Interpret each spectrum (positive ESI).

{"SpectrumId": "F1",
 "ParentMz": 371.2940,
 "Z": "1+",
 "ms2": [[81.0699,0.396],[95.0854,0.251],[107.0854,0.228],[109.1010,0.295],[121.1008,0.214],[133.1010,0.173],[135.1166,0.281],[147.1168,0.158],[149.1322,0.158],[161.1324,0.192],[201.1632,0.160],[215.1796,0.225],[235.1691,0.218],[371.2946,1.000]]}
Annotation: The ion is C25H39O2+. Class: Steroids and steroid derivatives. Observed at 6.7 min.
Assigned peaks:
  81.0699 = C6H9+
  95.0854 = C7H11+
  107.0854 = C8H11+
  109.1010 = C8H13+
  121.1008 = C9H13+
  133.1010 = C10H13+
  135.1166 = C10H15+
  147.1168 = C11H15+
  149.1322 = C11H17+
  161.1324 = C12H17+
  201.1632 = C15H21+ loss of C10H18O2
  215.1796 = C16H23+ loss of C9H16O2
  235.1691 = C15H23O2+ loss of C10H16
  371.2946 = precursor

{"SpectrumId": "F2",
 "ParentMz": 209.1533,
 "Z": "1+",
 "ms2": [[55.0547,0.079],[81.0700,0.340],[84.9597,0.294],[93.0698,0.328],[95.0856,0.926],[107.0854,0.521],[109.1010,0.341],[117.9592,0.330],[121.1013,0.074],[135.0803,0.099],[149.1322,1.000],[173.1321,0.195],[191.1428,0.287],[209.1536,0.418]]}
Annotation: The ion is C13H21O2+. Observed at 6.7 min.
Assigned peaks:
  55.0547 = C4H7+ loss of C9H14O2
  81.0700 = C6H9+ loss of C7H12O2
  93.0698 = C7H9+ loss of C6H12O2
  95.0856 = C7H11+ loss of C6H10O2
  107.0854 = C8H11+ loss of C5H10O2
  109.1010 = C8H13+ loss of C5H8O2
  121.1013 = C9H13+ loss of C4H8O2
  135.0803 = C9H11O+ loss of C4H10O
  149.1322 = C11H17+ loss of C2H4O2
  173.1321 = C13H17+ loss of 2 H2O
  191.1428 = C13H19O+ loss of H2O
  209.1536 = precursor

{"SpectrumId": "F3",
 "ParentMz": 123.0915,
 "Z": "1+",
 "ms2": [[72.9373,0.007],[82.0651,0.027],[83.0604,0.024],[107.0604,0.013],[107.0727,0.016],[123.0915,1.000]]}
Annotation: The ion is C7H11N2+. Observed at 11.8 min.
Assigned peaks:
  82.0651 = C5H8N+ loss of C2H3N
  83.0604 = C4H7N2+ loss of C3H4
  107.0604 = C6H7N2+ loss of CH4
  107.0727 = C7H9N+•
  123.0915 = precursor

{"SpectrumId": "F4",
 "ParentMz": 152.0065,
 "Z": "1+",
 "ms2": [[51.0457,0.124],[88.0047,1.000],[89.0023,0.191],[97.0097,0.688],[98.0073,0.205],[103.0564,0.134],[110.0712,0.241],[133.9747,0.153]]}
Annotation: No confident match or formula. Observed at 11.7 min.

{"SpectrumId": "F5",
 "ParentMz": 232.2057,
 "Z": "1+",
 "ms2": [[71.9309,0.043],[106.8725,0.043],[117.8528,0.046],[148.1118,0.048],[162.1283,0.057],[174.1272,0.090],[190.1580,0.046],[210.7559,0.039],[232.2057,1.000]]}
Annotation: The ion is C16H26N+. Observed at 8.6 min.
Structure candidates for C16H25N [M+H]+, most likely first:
  N-[2,6-di(propan-2-yl)phenyl]-2-methylpropan-1-imine, CC(C)C=Nc1c(C(C)C)cccc1C(C)C 0.09
  7-methyl-1,6-di(propan-2-yl)-3,4-dihydro-2H-quinoline, Cc1cc2c(cc1C(C)C)CCCN2C(C)C 0.05
  CC1C=C2N3CCCC4CCC(C1)C24CCC3 (in silico) 0.03
  other 0.83
Assigned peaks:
  148.1118 = C10H14N+ loss of C6H12
  162.1283 = C11H16N+ loss of C5H10
  174.1272 = C12H16N+ loss of C4H10
  190.1580 = C13H20N+ loss of C3H6
  232.2057 = precursor

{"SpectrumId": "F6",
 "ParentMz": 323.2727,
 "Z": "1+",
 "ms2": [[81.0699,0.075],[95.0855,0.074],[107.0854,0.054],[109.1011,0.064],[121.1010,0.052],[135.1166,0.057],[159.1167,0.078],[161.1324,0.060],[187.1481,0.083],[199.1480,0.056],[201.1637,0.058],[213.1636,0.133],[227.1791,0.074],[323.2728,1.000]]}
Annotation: The ion is C24H35+. Observed at 6.7 min.
Assigned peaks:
  81.0699 = C6H9+
  95.0855 = C7H11+
  107.0854 = C8H11+
  109.1011 = C8H13+
  121.1010 = C9H13+
  135.1166 = C10H15+ loss of C14H20
  159.1167 = C12H15+ loss of C12H20
  161.1324 = C12H17+ loss of C12H18
  187.1481 = C14H19+ loss of C10H16
  199.1480 = C15H19+ loss of C9H16
  201.1637 = C15H21+ loss of C9H14
  213.1636 = C16H21+ loss of C8H14
  227.1791 = C17H23+ loss of C7H12
  323.2728 = precursor

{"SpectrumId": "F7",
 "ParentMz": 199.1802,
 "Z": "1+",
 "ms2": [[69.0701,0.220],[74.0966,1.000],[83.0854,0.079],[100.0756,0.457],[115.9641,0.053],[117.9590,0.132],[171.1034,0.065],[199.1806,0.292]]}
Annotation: Likely formula C11H22N2O ([M+H]+, ion C11H23N2O+). Class: Organic carbonic acids and derivatives. Observed at 9.4 min.
Structure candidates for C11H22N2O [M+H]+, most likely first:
  3-cyclohexyl-1,1-diethylurea, CCN(CC)C(=O)NC1CCCCC1 0.20
  other 0.80
Assigned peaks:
  69.0701 = C5H9+ loss of C6H14N2O
  74.0966 = C4H12N+ loss of C7H11NO
  83.0854 = C6H11+ loss of C5H12N2O
  100.0756 = C5H10NO+ loss of C6H13N
  199.1806 = precursor

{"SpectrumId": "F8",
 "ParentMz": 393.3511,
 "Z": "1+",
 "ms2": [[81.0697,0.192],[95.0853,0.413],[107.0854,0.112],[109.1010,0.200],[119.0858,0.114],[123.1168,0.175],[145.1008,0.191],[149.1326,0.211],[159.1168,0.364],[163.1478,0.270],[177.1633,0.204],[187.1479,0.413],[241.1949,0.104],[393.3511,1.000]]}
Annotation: The ion is C29H45+. Observed at 7.6 min.
Assigned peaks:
  81.0697 = C6H9+
  95.0853 = C7H11+
  107.0854 = C8H11+
  109.1010 = C8H13+
  119.0858 = C9H11+
  123.1168 = C9H15+
  145.1008 = C11H13+
  149.1326 = C11H17+
  159.1168 = C12H15+
  163.1478 = C12H19+
  177.1633 = C13H21+
  187.1479 = C14H19+
  241.1949 = C18H25+ loss of C11H20
  393.3511 = precursor

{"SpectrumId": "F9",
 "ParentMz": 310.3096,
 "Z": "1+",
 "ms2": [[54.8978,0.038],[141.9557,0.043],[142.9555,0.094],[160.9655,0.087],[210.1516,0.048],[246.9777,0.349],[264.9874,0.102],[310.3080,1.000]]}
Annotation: No confident match or formula. Observed at 9.9 min.

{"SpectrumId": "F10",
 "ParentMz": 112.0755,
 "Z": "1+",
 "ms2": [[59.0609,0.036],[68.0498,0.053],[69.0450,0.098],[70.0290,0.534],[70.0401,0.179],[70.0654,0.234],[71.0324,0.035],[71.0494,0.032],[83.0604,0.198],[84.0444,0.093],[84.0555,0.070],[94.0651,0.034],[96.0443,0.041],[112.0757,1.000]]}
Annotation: Likely formula C6H9NO ([M+H]+, ion C6H10NO+). Observed at 11.8 min.
Structure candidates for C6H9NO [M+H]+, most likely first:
  N-Vinyl-2-pyrrolidone, C=CN1CCCC1=O 0.08
  2-methyl-3,5-dihydro-2H-pyridin-4-one, CC1CC(=O)CC=N1 0.05
  Cc1nc(C)c(C)o1 0.04
  4-[(E)-prop-1-enyl]azetidin-2-one, CC=CC1CC(=O)N1 0.03
  other 0.80
Assigned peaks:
  68.0498 = C4H6N+ loss of C2H4O
  70.0290 = C3H4NO+ loss of C3H6
  70.0654 = C4H8N+ loss of C2H2O
  71.0494 = C4H7O+ loss of C2H3N
  84.0444 = C4H6NO+ loss of C2H4
  94.0651 = C6H8N+ loss of H2O
  96.0443 = C5H6NO+ loss of CH4
  112.0757 = precursor

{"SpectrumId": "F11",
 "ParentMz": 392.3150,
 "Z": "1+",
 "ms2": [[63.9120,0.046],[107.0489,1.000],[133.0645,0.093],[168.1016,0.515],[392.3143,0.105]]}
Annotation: Likely formula C24H41NO3 ([M+H]+, ion C24H42NO3+). Class: Benzene and substituted derivatives. Observed at 7.0 min.
Structure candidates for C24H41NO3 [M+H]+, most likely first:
  CCCCCCCCCCCCCCC(=O)NC(CO)Cc1ccc(O)cc1 (in silico) 0.16
  other 0.84
Assigned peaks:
  107.0489 = C7H7O+
  133.0645 = C9H9O+
  168.1016 = C9H14NO2+
  392.3143 = precursor

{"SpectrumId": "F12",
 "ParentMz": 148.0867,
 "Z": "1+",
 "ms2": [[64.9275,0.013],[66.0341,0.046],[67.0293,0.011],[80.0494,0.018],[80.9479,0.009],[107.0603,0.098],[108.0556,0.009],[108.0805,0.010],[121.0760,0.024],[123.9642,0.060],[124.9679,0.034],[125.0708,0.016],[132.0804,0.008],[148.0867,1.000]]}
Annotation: The ion is C8H10N3+. Observed at 11.8 min.
Assigned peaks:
  66.0341 = C4H4N+ loss of C4H6N2
  67.0293 = C3H3N2+ loss of C5H7N
  80.0494 = C5H6N+ loss of C3H4N2
  107.0603 = C6H7N2+ loss of C2H3N
  108.0556 = C5H6N3+ loss of C3H4
  108.0805 = C7H10N+ loss of CN2
  121.0760 = C7H9N2+ loss of HCN
  148.0867 = precursor

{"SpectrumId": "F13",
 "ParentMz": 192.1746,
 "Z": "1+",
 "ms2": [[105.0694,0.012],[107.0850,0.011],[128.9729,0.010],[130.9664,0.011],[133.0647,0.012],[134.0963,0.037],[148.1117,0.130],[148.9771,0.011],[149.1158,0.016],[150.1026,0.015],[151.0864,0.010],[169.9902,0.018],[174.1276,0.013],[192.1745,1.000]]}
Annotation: The ion is C13H22N+. Observed at 8.7 min.
Assigned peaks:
  105.0694 = C8H9+ loss of C5H13N
  107.0850 = C8H11+ loss of C5H11N
  134.0963 = C9H12N+ loss of C4H10
  148.1117 = C10H14N+ loss of C3H8
  192.1745 = precursor

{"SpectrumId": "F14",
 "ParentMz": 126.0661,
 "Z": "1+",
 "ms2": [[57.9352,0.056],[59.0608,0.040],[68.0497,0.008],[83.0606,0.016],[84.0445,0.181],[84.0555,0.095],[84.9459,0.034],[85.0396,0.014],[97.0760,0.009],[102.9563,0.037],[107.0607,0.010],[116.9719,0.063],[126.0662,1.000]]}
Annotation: Likely formula C5H7N3O ([M+H]+, ion C5H8N3O+). Observed at 9.3 min.
Structure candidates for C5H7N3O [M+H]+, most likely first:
  2-amino-4-hydroxy-6-methylpyrimidine, Cc1cc(O)nc(N)n1 0.48
  other 0.52
Assigned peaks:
  59.0608 = C2H7N2+ loss of C3HNO
  68.0497 = C4H6N+ loss of CH2N2O
  83.0606 = C4H7N2+ loss of HNCO
  84.0445 = C4H6NO+ loss of CH2N2
  84.0555 = C3H6N3+ loss of C2H2O
  85.0396 = C3H5N2O+ loss of C2H3N
  126.0662 = precursor

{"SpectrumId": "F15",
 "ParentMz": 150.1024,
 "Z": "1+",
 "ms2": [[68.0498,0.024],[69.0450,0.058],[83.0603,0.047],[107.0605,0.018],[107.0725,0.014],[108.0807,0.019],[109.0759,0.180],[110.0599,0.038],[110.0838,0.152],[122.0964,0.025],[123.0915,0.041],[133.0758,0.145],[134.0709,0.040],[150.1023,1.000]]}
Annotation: The ion is C8H12N3+. Observed at 11.8 min.
Assigned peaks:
  68.0498 = C4H6N+ loss of C4H6N2
  69.0450 = C3H5N2+ loss of C5H7N
  83.0603 = C4H7N2+ loss of C4H5N
  107.0605 = C6H7N2+ loss of C2H5N
  108.0807 = C7H10N+ loss of CH2N2
  109.0759 = C6H9N2+ loss of C2H3N
  123.0915 = C7H11N2+ loss of HCN
  133.0758 = C8H9N2+ loss of NH3
  134.0709 = C7H8N3+ loss of CH4
  150.1023 = precursor

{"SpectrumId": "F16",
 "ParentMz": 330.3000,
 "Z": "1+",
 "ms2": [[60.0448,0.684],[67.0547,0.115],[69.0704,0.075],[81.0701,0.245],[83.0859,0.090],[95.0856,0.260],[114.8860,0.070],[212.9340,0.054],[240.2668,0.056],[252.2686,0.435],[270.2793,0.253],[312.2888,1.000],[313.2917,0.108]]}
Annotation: Likely formula C19H39NO3 ([M+H]+, ion C19H40NO3+). Class: Sphingolipids. Observed at 6.6 min.
Assigned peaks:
  60.0448 = C2H6NO+
  67.0547 = C5H7+
  69.0704 = C5H9+
  81.0701 = C6H9+
  83.0859 = C6H11+
  95.0856 = C7H11+
  252.2686 = C17H34N+ loss of C2H6O3
  270.2793 = C17H36NO+ loss of C2H4O2
  312.2888 = C19H38NO2+ loss of H2O

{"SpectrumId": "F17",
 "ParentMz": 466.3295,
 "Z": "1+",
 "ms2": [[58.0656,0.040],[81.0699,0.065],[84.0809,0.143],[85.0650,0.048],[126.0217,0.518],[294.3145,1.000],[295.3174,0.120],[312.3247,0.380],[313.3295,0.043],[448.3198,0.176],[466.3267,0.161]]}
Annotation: Likely formula C23H48NO6P ([M+H]+, ion C23H49NO6P+). Class: Glycerophospholipids. Observed at 7.0 min.
Structure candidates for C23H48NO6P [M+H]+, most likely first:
  CCCCCCCCC=CCCCCCCCCNCCOP(=O)(O)OCC(O)CO (in silico) 0.15
  other 0.85
Assigned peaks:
  58.0656 = C3H8N+
  81.0699 = C6H9+
  84.0809 = C5H10N+
  85.0650 = C5H9O+
  294.3145 = C20H40N+ loss of C3H9O6P
  312.3247 = C20H42NO+ loss of C3H7O5P
  448.3198 = C23H47NO5P+ loss of H2O
  466.3267 = precursor

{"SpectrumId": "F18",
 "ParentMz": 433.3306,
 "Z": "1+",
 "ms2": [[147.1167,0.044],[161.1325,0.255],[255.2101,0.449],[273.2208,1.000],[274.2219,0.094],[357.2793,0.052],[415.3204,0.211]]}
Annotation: The ion is C27H45O4+. Observed at 6.7 min.
Assigned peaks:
  147.1167 = C11H15+
  161.1325 = C12H17+
  255.2101 = C19H27+ loss of C8H18O4
  273.2208 = C19H29O+ loss of C8H16O3
  357.2793 = C24H37O2+ loss of C3H8O2
  415.3204 = C27H43O3+ loss of H2O

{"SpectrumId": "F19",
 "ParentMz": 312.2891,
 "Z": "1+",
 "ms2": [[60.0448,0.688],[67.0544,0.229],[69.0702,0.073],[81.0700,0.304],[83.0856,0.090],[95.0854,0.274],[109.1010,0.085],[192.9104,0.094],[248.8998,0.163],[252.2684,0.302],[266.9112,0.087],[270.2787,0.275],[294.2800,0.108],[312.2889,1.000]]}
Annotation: The ion is C19H38NO2+. Observed at 6.6 min.
Assigned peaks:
  60.0448 = C2H6NO+
  67.0544 = C5H7+
  69.0702 = C5H9+
  81.0700 = C6H9+
  83.0856 = C6H11+
  95.0854 = C7H11+
  109.1010 = C8H13+
  252.2684 = C17H34N+ loss of C2H4O2
  270.2787 = C17H36NO+ loss of C2H2O
  294.2800 = C19H36NO+ loss of H2O
  312.2889 = precursor

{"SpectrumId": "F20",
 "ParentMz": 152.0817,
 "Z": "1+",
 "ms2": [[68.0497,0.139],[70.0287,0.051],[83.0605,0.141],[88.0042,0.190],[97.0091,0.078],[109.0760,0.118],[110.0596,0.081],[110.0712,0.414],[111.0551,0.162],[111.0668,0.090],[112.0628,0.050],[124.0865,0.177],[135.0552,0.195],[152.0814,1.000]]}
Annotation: The ion is C7H10N3O+. Observed at 11.7 min.
Assigned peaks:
  68.0497 = C4H6N+ loss of C3H4N2O
  70.0287 = C3H4NO+ loss of C4H6N2
  83.0605 = C4H7N2+ loss of C3H3NO
  109.0760 = C6H9N2+ loss of HNCO
  110.0596 = C6H8NO+ loss of CH2N2
  110.0712 = C5H8N3+ loss of C2H2O
  111.0551 = C5H7N2O+ loss of C2H3N
  124.0865 = C6H10N3+ loss of CO
  135.0552 = C7H7N2O+ loss of NH3
  152.0814 = precursor

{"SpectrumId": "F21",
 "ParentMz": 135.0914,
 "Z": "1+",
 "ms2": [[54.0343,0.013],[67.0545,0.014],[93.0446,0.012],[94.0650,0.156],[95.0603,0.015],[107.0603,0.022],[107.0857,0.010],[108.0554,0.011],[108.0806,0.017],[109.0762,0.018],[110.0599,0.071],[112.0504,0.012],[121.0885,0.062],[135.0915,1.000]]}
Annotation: The ion is C8H11N2+. Observed at 11.8 min.
Assigned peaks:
  54.0343 = C3H4N+ loss of C5H7N
  67.0545 = C5H7+ loss of C3H4N2
  93.0446 = C5H5N2+ loss of C3H6
  94.0650 = C6H8N+ loss of C2H3N
  95.0603 = C5H7N2+ loss of C3H4
  107.0603 = C6H7N2+ loss of C2H4
  108.0806 = C7H10N+ loss of HCN
  109.0762 = C6H9N2+ loss of C2H2
  135.0915 = precursor

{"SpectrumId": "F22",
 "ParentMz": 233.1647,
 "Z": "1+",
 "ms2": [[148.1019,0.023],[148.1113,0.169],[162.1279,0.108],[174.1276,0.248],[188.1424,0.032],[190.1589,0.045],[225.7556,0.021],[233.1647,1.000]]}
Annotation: Likely formula C14H20N2O ([M+H]+, ion C14H21N2O+). Observed at 9.0 min.
Assigned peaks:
  148.1113 = C10H14N+ loss of C4H7NO
  162.1279 = C11H16N+ loss of C3H5NO
  174.1276 = C12H16N+ loss of C2H5NO
  188.1424 = C13H18N+ loss of CH3NO
  190.1589 = C13H20N+ loss of HNCO
  233.1647 = precursor

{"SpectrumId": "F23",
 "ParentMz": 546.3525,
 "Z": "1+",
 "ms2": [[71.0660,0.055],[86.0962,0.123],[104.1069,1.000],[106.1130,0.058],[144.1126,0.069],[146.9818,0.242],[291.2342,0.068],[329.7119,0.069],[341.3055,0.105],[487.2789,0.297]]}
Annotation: [M+Na]+ of LPC 18:0, C26H54NO7P; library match, given at the level the spectrum supports. Class: lysophosphatidylcholine. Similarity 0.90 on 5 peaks. Observed at 6.9 min.
Assigned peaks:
  86.0962 = C5H12N+
  104.1069 = C5H14NO+
  146.9818 = C2H5NaO4P+
  341.3055 = C21H41O3+
  487.2789 = C23H45NaO7P+ loss of C3H9N

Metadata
Organism: Rattus norvegicus
MS platform: Q Exactive
Setting: site MI
Extract: 50% MeOH
Method: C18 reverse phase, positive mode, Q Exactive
Material: cecum
Project: CMI - SEED - Cecum Metabolomics
